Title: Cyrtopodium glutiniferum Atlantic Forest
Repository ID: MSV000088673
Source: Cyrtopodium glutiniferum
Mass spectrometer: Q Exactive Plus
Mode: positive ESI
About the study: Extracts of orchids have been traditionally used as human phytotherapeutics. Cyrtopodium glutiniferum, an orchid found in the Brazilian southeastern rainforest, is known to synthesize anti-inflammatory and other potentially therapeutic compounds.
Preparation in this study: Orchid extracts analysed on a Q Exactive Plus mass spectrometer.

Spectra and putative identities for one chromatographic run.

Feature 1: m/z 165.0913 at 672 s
**dominant, > 33 %** 105.0705 [C8H9+ loss of C2H4O2] 124.0524 [C7H8O2+•] 133.0652 [C9H9O+ loss of CH4O] 137.0601 [C8H9O2+ loss of C2H4]
**intermediate, 8–33 %** 106.0739 109.0290 [C6H5O2+ loss of C4H8] 125.0557 165.0912 [precursor]
**minor, ≤ 8 %** 79.0550 [C6H7+ loss of C4H6O2] 81.0706 91.0549 103.0548 [C8H7+ loss of C2H6O2] 109.0654 [C7H9O+ loss of C3H4O] 120.0814 121.1019 134.0687 138.0635 147.1171
Assignment: Likely formula C10H12O2 ([M+H]+, ion C10H13O2+). (p = 0.99)

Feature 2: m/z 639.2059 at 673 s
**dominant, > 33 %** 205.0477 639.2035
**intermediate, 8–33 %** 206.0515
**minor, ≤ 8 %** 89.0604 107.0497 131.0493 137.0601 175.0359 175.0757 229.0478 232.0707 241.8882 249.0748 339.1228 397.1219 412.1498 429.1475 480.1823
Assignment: Not annotated.

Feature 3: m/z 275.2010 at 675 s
**dominant, > 33 %** 105.0706 [C8H9+] 275.2014 [precursor]
**intermediate, 8–33 %** 67.0551 [C5H7+] 69.0708 [C5H9+] 79.0551 [C6H7+] 81.0707 [C6H9+] 91.0549 [C7H7+] 93.0706 [C7H9+] 95.0862 [C7H11+] 107.0861 [C8H11+] 119.0860 [C9H11+] 121.1013 [C9H13+] 131.0859 [C10H11+] 133.1018 [C10H13+] 145.1016 [C11H13+] 147.1173 [C11H15+] 159.1171 [C12H15+] 258.1131
Assignment: Ion formula C18H27O2+; adduct and structure open. Class: Fatty Acyls. (p = 1.00)

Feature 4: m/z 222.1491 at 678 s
**dominant, > 33 %** 121.0653 [C8H9O+ from *CCc1ccc(O)cc1]
**intermediate, 8–33 %** 57.0708 [C4H9+ from *CCCC] 122.0686 138.0918 [C8H12NO+ from *NCCc1ccc(O)cc1] 222.1494 [precursor]
**minor, ≤ 8 %** 58.0742 85.0656 [C5H9O+ from *C(=O)CCCC] 91.0549 [C7H7+ benzyl/tropylium] 93.0706 [C7H9+] 102.0920 [C5H12NO+ from *NC(=O)CCCC] 103.0549 [C8H7+] 119.0497 139.0953
Assignment: C13H19NO2, seen as [M+H]+. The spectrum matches C5:0 Tyramine, CCCCC(=O)NCCc1ccc(O)cc1 (MSI level 2).

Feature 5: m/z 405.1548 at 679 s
**dominant, > 33 %** 167.0708 [C9H11O3+] 193.0865 [C11H13O3+] 215.0707 [C13H11O3+] 351.1236 [C21H19O5+ loss of 3 H2O] 369.1341 [C21H21O6+ loss of 2 H2O]
**intermediate, 8–33 %** 133.0654 [C9H9O+] 137.0602 [C8H9O2+] 161.0604 [C10H9O2+] 168.0740 181.0500 [C9H9O4+] 207.0658 [C11H11O4+] 233.0816 [C13H13O4+] 305.0812 337.1077 352.1262 370.1374 387.1441 405.1524 [precursor]
Assignment: Likely formula C21H24O8 ([M+H]+, ion C21H25O8+). (p = 0.97)

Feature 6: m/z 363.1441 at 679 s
**dominant, > 33 %** 137.0602 [C8H9O2+] 163.0759 [C10H11O2+] 165.0551 [C9H9O3+] 167.0708 [C9H11O3+] 193.0865 [C11H13O3+]
**intermediate, 8–33 %** 103.0549 [C8H7+] 107.0498 [C7H7O+] 131.0496 [C9H7O+] 166.0586 168.0738 177.0912 [C11H13O2+] 189.0918 [C12H13O2+] 194.0902
**minor, ≤ 8 %** 79.0551 [C6H7+] 81.0708 [C6H9+] 105.0705 [C8H9+] 133.0655 [C9H9O+] 191.0710 [C11H11O3+]
Assignment: Ion formula C19H23O7+; adduct and structure open. (p = 0.99)

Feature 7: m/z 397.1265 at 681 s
**dominant, > 33 %** 397.1274 [precursor]
**intermediate, 8–33 %** 202.0606 [C10H11NaO3+•]
**minor, ≤ 8 %** 60.0452 81.0707 [C6H9+] 85.0293 [C4H5O2+] 106.0506 107.0498 [C7H7O+] 137.0602 161.0965 [C11H13O+] 166.0871 187.0376 [C9H8NaO3+] 201.0532 [C10H10NaO3+] 203.0644 214.0876 217.1593 379.1159 379.1651 380.1680
Assignment: Likely formula C20H22O7 ([M+Na]+, ion C20H22NaO7+). (p = 0.96).
Possible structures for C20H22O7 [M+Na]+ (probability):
0.18 COc1cc(C(=O)C(CO)Oc2ccc(C=CCO)cc2OC)ccc1O (in silico)
0.04 COc1cc(C2Oc3cc(C=CCO)cc(OC)c3OC2CO)ccc1O
0.78 none of these

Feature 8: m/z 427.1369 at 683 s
**dominant, > 33 %** 427.1363 [precursor]
**intermediate, 8–33 %** 202.0606 [C10H11NaO3+•]
**minor, ≤ 8 %** 74.0609 107.0495 [C7H7O+] 120.0663 167.0707 [C9H11O3+] 191.0706 [C11H11O3+] 203.0645 217.0472 [C10H10NaO4+] 231.0637 [C11H12NaO4+] 261.0913 289.0862 321.1134 [C20H17O4+] 338.1146 352.1302 353.1389 392.2432 410.2536
Assignment: Likely formula C21H24O8 ([M+Na]+, ion C21H24NaO8+). (p = 0.94).
Possible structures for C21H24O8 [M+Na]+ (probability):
0.16 COc1cc(C=CCO)ccc1OC(CO)C(=O)c1cc(OC)c(O)c(OC)c1 (in silico)
0.03 Nitidanin, COc1cc(C2Oc3cc(C=CCO)cc(OC)c3OC2CO)cc(OC)c1O
0.81 none of these

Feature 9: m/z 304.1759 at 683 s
**dominant, > 33 %** 60.0453 [C2H6NO+] 106.0505 [C3H8NO3+] 222.1496 [C13H20NO2+ loss of CH6O4] 240.1600 [C13H22NO3+ loss of CH2O2 + H2O] 286.1655 [C14H24NO5+ loss of H2O]
**intermediate, 8–33 %** 69.0708 [C5H9+] 81.0706 [C6H9+] 88.0400 [C3H6NO2+] 93.0707 [C7H9+] 97.0654 [C6H9O+] 107.0497 [C7H7O+] 107.0864 [C8H11+] 135.1172 [C10H15+] 153.1280 [C10H17O+] 217.1437 [C11H21O4+ loss of C3H5NO2] 258.1712 [C13H24NO4+ loss of CH2O2] 268.1559 [C14H22NO4+ loss of 2 H2O] 287.1687
Assignment: Likely formula C14H25NO6 ([M+H]+, ion C14H26NO6+). (p = 1.00).
Possible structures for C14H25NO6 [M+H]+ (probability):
0.21 O=C(O)CCCCCCCCCC(=O)NC(CO)C(=O)O (in silico)
0.79 none of these

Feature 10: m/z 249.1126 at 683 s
**dominant, > 33 %** 249.1127 [precursor]
**intermediate, 8–33 %** 100.0764 129.0705 [C10H9+] 131.0861 [C10H11+] 159.0808 [C11H11O+ loss of C3H6O3] 187.0759 [C12H11O2+ loss of C2H6O2] 189.0914 [C12H13O2+ loss of C2H4O2] 204.0788 [C12H12O3+•]
**minor, ≤ 8 %** 105.0705 [C8H9+] 128.0626 [C10H8+•] 141.0704 [C11H9+] 144.0576 [C10H8O+•] 157.0653 [C11H9O+ loss of C3H8O3] 161.0964 [C11H13O+ loss of C3H4O3] 171.0809 [C12H11O+ loss of C2H6O3] 203.0697 219.1019 [C13H15O3+ loss of CH2O] 231.1006
Assignment: Ion formula C14H17O4+; adduct and structure open. (p = 1.00)

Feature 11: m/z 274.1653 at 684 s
**dominant, > 33 %** 81.0707 [C6H9+] 91.0548 [C7H7+] 95.0863 [C7H11+] 105.0705 [C8H9+] 119.0861 [C9H11+] 133.1017 [C10H13+] 145.1017 [C11H13+] 147.1173 [C11H15+]
**intermediate, 8–33 %** 67.0551 [C5H7+] 69.0707 [C5H9+] 79.0551 [C6H7+] 93.0705 [C7H9+] 99.0448 [C5H7O2+] 107.0863 [C8H11+] 121.1016 [C9H13+] 131.0863 [C10H11+] 133.0653 [C9H9O+] 257.1902
Assignment: Tentative composition C13H24NO5+. (p = 0.79)

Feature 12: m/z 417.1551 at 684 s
**dominant, > 33 %** 167.0707 [C9H11O3+] 417.1551 [precursor]
**intermediate, 8–33 %** 107.0498 [C7H7O+] 145.0651 [C10H9O+] 173.0602 [C11H9O2+] 181.0500 [C9H9O4+]
**minor, ≤ 8 %** 117.0703 123.0446 130.0656 137.0602 [C8H9O2+] 168.0741 182.0533 188.0708 205.0852 233.0814 [C13H13O4+] 294.1132 311.1404 387.1451 [C21H23O7+ loss of CH2O]
Assignment: Ion formula C22H25O8+; adduct and structure open. (p = 0.99).
Possible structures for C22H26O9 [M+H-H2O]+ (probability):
0.34 Ciwujiatone, COc1cc(C(=O)C2COC(c3cc(OC)c(O)c(OC)c3)C2CO)cc(OC)c1O
0.66 none of these

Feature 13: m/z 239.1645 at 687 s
**dominant, > 33 %** 81.0706 [C6H9+] 95.0862 [C7H11+] 107.0861 [C8H11+] 119.0860 [C9H11+] 135.1172 [C10H15+] 137.1329 [C10H17+] 203.1801 221.1904
**intermediate, 8–33 %** 69.0707 [C5H9+] 83.0863 [C6H11+] 93.0706 [C7H9+] 109.1018 [C8H13+] 121.1017 [C9H13+] 123.1174 [C9H15+] 133.1017 [C10H13+] 147.1172 [C11H15+ loss of C3H8O3] 161.1330 [C12H17+ loss of C2H6O3] 239.1647 [precursor]
Assignment: Likely formula C14H22O3 ([M+H]+, ion C14H23O3+). (p = 0.74)

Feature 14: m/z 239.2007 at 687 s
**dominant, > 33 %** 81.0706 [C6H9+] 95.0862 [C7H11+] 107.0861 [C8H11+] 119.0861 [C9H11+] 135.1172 [C10H15+] 203.1798 [C15H23+ loss of 2 H2O]
**intermediate, 8–33 %** 69.0707 [C5H9+] 83.0863 [C6H11+] 93.0706 [C7H9+] 109.1017 [C8H13+] 121.1018 [C9H13+] 123.1173 [C9H15+] 133.1017 137.1329 [C10H17+] 147.1172 161.1327 [C12H17+ loss of C3H10O2] 221.1903 [C15H25O+ loss of H2O] 239.2015 [precursor]
Assignment: Ion formula C15H27O2+; adduct and structure open. (p = 1.00)

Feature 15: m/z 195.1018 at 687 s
**dominant, > 33 %** 154.0629 [C8H10O3+•] 163.0758 [C10H11O2+ loss of CH4O]
**intermediate, 8–33 %** 103.0549 [C8H7+ loss of C3H8O3] 107.0497 [C7H7O+ hydroxybenzyl] 135.0809 [C9H11O+ loss of C2H4O2] 139.0394 [C7H7O3+ loss of C4H8] 155.0662 195.1019 [precursor]
**minor, ≤ 8 %** 79.0551 [C6H7+] 91.0550 [C7H7+ benzyl/tropylium] 105.0704 [C8H9+ loss of C3H6O3] 108.0528 111.0447 [C6H7O2+ loss of C5H8O] 131.0497 [C9H7O+ loss of C2H8O2] 136.0848 164.0792 167.0704 [C9H11O3+ loss of C2H4] 177.1396
Assignment: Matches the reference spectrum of 4-Allyl-2,6-dimethoxyphenol. Formula C11H14O3, ion [M+H]+, structure C=CCc1cc(OC)c(O)c(OC)c1.

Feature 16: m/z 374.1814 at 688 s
**dominant, > 33 %** 154.0629 [C8H10O3+•] 163.0758 [C10H11O2+] 195.1021 [C11H15O3+]
**intermediate, 8–33 %** 85.0292 [C4H5O2+] 107.0497 [C7H7O+] 135.0808 [C9H11O+] 137.0601 [C8H9O2+] 151.0396 [C8H7O3+] 167.0709 [C9H11O3+] 180.0771 196.1051
**minor, ≤ 8 %** 103.0548 [C8H7+] 105.0703 121.0649 131.0499 155.0661 164.0786 177.0913 [C11H13O2+]
Assignment: Likely formula C17H24O8 ([M+NH4]+, ion C17H28NO8+). (p = 0.98)

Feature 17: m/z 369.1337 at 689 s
**dominant, > 33 %** 337.1078 [C20H17O5+ loss of CH4O] 369.1342 [precursor]
**intermediate, 8–33 %** 248.0834 265.0864 [C17H13O3+] 291.1019 293.0815 [C18H13O4+ loss of C3H8O2] 294.0886 309.1125 319.0972 [C20H15O4+ loss of CH6O2] 338.1118
**minor, ≤ 8 %** 231.0807 [C17H11O+] 235.0759 [C16H11O2+] 237.0911 247.0759 [C17H11O2+] 249.0906 266.0924 279.1020 [C18H15O3+ loss of C3H6O3] 307.0972 [C19H15O4+ loss of C2H6O2]
Assignment: Ion formula C21H21O6+; adduct and structure open. (p = 1.00)

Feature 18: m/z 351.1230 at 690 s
**dominant, > 33 %** 319.0972 [C20H15O4+ loss of CH4O] 320.1025 351.1234 [precursor]
**intermediate, 8–33 %** 231.0812 [C17H11O+] 248.0833 259.0759 [C18H11O2+ loss of C3H8O3] 273.0918 [C19H13O2+ loss of C2H6O3] 276.0786 [C18H12O3+•] 289.0857 290.0938 291.1014 301.0865 [C20H13O3+ loss of CH6O2] 304.0737 [C19H12O4+•] 305.0801
**minor, ≤ 8 %** 247.0757 [C17H11O2+] 260.0832 275.0695 277.0846
Assignment: Ion formula C21H19O5+; adduct and structure open. (p = 1.00)

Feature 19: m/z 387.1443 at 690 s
**dominant, > 33 %** 137.0601 [C8H9O2+] 181.0501 [C9H9O4+] 387.1450 [precursor]
**intermediate, 8–33 %** 107.0500 [C7H7O+] 138.0635 151.0394 [C8H7O3+] 167.0707 [C9H11O3+] 357.1342 [C20H21O6+ loss of CH2O] 358.1374
**minor, ≤ 8 %** 173.0597 [C11H9O2+] 182.0537 203.0708 [C12H11O3+] 205.0863 [C12H13O3+] 233.0811 [C13H13O4+] 264.1030 301.0716 [C16H13O6+ loss of C5H10O] 316.0937 369.1320
Assignment: Ion formula C21H23O7+; adduct and structure open. (p = 0.98)

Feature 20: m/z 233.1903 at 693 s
**dominant, > 33 %** 105.0705 [C8H9+] 147.1173 [C11H15+ loss of C5H10O] 233.1909 [precursor]
**intermediate, 8–33 %** 93.0706 [C7H9+] 95.0863 [C7H11+] 107.0861 [C8H11+] 109.1018 [C8H13+] 119.0861 [C9H11+] 131.0861 [C10H11+] 135.1172 [C10H15+ loss of C6H10O] 145.1017 [C11H13+ loss of C5H12O] 148.1205 159.1172 [C12H15+ loss of C4H10O] 173.1331 [C13H17+ loss of C3H8O] 215.1801 [C16H23+ loss of H2O]
**minor, ≤ 8 %** 71.0500 [C4H7O+] 91.0550 [C7H7+] 133.1017 [C10H13+]
Assignment: Ion formula C16H25O+; adduct and structure open. (p = 1.00)

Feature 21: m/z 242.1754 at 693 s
**dominant, > 33 %** 182.1544 [C11H20NO+ loss of C2H4O2] 242.1756 [precursor]
**intermediate, 8–33 %** 70.0659 [C4H8N+]
**minor, ≤ 8 %** 69.0706 71.0500 [C4H7O+] 81.0341 [C5H5O+] 91.0549 93.0706 95.0862 [C7H11+] 109.1019 119.0863 183.1579 189.1028 197.0966 211.0770 224.1653 [C13H22NO2+ loss of H2O] 225.0928 225.1246
Assignment: Likely formula C13H23NO3 ([M+H]+, ion C13H24NO3+). (p = 0.74)

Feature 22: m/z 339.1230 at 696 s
**dominant, > 33 %** 137.0601 [C8H9O2+] 321.1129 [C20H17O4+ loss of H2O] 339.1236 [precursor]
**intermediate, 8–33 %** 131.0497 [C9H7O+] 138.0634 151.0394 [C8H7O3+] 189.0552 [C11H9O3+] 215.0707 [C13H11O3+] 261.0916 [C18H13O2+ loss of C2H6O3] 289.0866 [C19H13O3+ loss of CH6O2] 322.1164
**minor, ≤ 8 %** 155.0494 [C11H7O+] 163.0756 [C10H11O2+] 187.0759 [C12H11O2+] 200.0475 290.0911 306.0891 307.0964
Assignment: Ion formula C20H19O5+; adduct and structure open. (p = 1.00)

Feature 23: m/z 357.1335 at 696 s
**dominant, > 33 %** 137.0601 [C8H9O2+] 207.0657 [C11H11O4+] 321.1125
**intermediate, 8–33 %** 138.0637 151.0394 [C8H7O3+] 163.0757 [C10H11O2+] 215.0707 [C13H11O3+] 261.0913 [C18H13O2+ loss of C2H8O4] 289.0865 [C19H13O3+ loss of CH8O3] 339.1236 [C20H19O5+ loss of H2O] 357.1336 [precursor]
**minor, ≤ 8 %** 103.0547 [C8H7+] 131.0495 [C9H7O+] 187.0756 [C12H11O2+] 200.0471 233.0801 322.1164 340.1283
Assignment: Likely formula C20H20O6 ([M+H]+, ion C20H21O6+). (p = 0.97)

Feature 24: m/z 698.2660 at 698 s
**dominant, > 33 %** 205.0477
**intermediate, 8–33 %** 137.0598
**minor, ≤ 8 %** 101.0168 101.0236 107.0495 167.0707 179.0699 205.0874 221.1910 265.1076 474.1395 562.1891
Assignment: Not annotated.

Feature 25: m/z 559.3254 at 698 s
**dominant, > 33 %** 86.0972 [C5H12N+] 129.0664 [C5H9N2O2+] 188.0712 [C11H10NO2+] 196.1451 [C10H18N3O+] 214.1555 [C10H20N3O2+] 559.3247 [precursor]
**intermediate, 8–33 %** 69.0707 [C5H9+] 83.0611 [C4H7N2+] 84.0451 [C4H6NO+] 169.1337 [C9H17N2O+] 197.1294 [C10H17N2O2+] 205.0976 [C11H13N2O2+] 224.1401 [C11H18N3O2+] 242.1502 [C11H20N3O3+] 318.1823 [C17H24N3O3+] 355.2350 [C17H31N4O4+] 541.3152 [C28H41N6O5+ loss of H2O] 542.3151
Assignment: Likely formula C28H42N6O6 ([M+H]+, ion C28H43N6O6+). (p = 0.99)

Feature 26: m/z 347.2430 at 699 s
**dominant, > 33 %** 67.0551 [C5H7+] 81.0707 [C6H9+] 83.0863 [C6H11+] 93.0706 [C7H9+] 95.0862 [C7H11+] 107.0862 [C8H11+] 125.0967 [C8H13O+] 151.0758 [C9H11O2+] 152.0791 275.2013 [C18H27O2+ loss of H8O4] 293.2117 [C18H29O3+ loss of 3 H2O] 311.2224 [C18H31O4+ loss of 2 H2O]
**intermediate, 8–33 %** 69.0707 [C5H9+] 79.0551 [C6H7+] 85.0656 [C5H9O+] 95.0498 [C6H7O+] 121.1017 [C9H13+] 294.2151
Assignment: Likely formula C18H34O6 ([M+H]+, ion C18H35O6+). (p = 0.95)

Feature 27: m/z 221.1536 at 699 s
**dominant, > 33 %** 81.0706 [C6H9+] 91.0549 [C7H7+] 93.0706 [C7H9+] 95.0862 [C7H11+] 105.0705 [C8H9+] 107.0861 [C8H11+] 119.0860 [C9H11+] 121.0653 [C8H9O+] 133.1016 [C10H13+ loss of C4H8O2] 161.1328 [C12H17+ loss of C2H4O2] 175.1486 [C13H19+ loss of CH2O2] 185.1329 [C14H17+ loss of 2 H2O] 203.1437 [C14H19O+ loss of H2O] 221.1541 [precursor]
**intermediate, 8–33 %** 69.0707 [C5H9+] 79.0550 [C6H7+] 121.1017 [C9H13+] 147.1173 [C11H15+ loss of C3H6O2]
Assignment: Ion formula C14H21O2+; adduct and structure open. (p = 1.00)

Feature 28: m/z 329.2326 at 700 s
**dominant, > 33 %** 81.0706 [C6H9+] 93.0706 [C7H9+] 107.0862 [C8H11+] 125.0966 [C8H13O+] 275.2012 [C18H27O2+ loss of 3 H2O] 293.2119 [C18H29O3+ loss of 2 H2O] 311.2228 [C18H31O4+ loss of H2O]
**intermediate, 8–33 %** 67.0551 [C5H7+] 69.0707 [C5H9+] 79.0551 [C6H7+] 83.0863 [C6H11+] 85.0656 [C5H9O+] 95.0863 [C7H11+] 98.9849 105.0705 [C8H9+] 121.1018 [C9H13+] 294.2157 329.2329 [precursor]
Assignment: Ion formula C18H33O5+; adduct and structure open. (p = 1.00)

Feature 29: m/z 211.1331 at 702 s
**dominant, > 33 %** 167.1071 [C10H15O2+ loss of C2H4O] 211.1334 [precursor]
**intermediate, 8–33 %** 125.0604 [C7H9O2+ loss of C5H10O] 193.1228 [C12H17O2+ loss of H2O]
**minor, ≤ 8 %** 85.0655 91.0548 95.0499 97.0655 98.0607 99.0446 105.0341 [C7H5O+] 111.0446 124.0524 127.0760 149.0602 [C9H9O2+ loss of C3H10O] 168.1105 194.0819 194.1266
Assignment: Ion formula C12H19O3+; adduct and structure open. (p = 1.00)
